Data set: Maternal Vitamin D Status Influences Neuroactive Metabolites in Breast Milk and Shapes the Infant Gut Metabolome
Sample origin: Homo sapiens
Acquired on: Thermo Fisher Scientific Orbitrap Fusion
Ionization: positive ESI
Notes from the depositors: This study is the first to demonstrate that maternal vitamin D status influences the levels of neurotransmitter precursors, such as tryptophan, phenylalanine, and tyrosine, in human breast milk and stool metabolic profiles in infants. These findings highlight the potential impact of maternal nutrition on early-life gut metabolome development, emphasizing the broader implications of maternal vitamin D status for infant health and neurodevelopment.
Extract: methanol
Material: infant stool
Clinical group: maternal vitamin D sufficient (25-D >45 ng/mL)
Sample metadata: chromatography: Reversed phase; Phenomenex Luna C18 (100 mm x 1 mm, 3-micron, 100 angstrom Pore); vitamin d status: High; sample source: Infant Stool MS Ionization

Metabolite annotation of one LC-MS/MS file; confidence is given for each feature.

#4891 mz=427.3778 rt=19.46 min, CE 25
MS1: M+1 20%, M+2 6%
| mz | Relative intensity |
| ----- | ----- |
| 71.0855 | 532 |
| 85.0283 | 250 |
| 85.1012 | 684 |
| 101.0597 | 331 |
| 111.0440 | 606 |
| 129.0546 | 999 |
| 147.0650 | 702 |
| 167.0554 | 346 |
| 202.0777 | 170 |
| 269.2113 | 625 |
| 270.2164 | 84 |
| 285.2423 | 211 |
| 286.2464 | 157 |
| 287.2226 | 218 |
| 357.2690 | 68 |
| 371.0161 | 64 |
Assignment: Likely formula C26H50O4 ([M+H]+, ion C26H51O4+). Class: Fatty Acyls.
Ranked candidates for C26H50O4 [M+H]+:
  bis(8-methylnonyl) hexanedioate, CC(C)CCCCCCCOC(=O)CCCCC(=O)OCCCCCCCC(C)C: 0.20
  didecyl hexanedioate, CCCCCCCCCCOC(=O)CCCCC(=O)OCCCCCCCCCC: 0.05
  CC(C)CCCC(C)CCOC(=O)CCCCC(=O)OCCC(C)CCCC(C)C (in silico): 0.04
  bis(5-methyl-2-propan-2-ylhexyl) hexanedioate, CC(C)CCC(COC(=O)CCCCC(=O)OCC(CCC(C)C)C(C)C)C(C)C: 0.04
  bis(2-ethyloctyl) hexanedioate, CCCCCCC(CC)COC(=O)CCCCC(=O)OCC(CC)CCCCCC: 0.04
  not listed: 0.63

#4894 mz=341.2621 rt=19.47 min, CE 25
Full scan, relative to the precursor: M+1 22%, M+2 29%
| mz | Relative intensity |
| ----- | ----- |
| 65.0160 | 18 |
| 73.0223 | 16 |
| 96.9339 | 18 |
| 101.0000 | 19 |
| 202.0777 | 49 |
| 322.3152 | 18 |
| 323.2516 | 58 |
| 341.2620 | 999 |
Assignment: Unassigned.

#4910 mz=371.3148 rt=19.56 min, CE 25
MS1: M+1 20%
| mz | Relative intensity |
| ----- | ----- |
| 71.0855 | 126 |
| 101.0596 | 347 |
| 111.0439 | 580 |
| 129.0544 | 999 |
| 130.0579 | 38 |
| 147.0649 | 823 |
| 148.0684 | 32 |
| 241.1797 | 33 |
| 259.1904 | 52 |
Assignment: Di(2-ethylhexyl) adipate, C22H42O4, [M+H]+, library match (level 2). SMILES CCCCC(CC)COC(=O)CCCCC(=O)OCC(CC)CCCC. Class: Lipids and lipid-like molecules / Fatty Acyls.
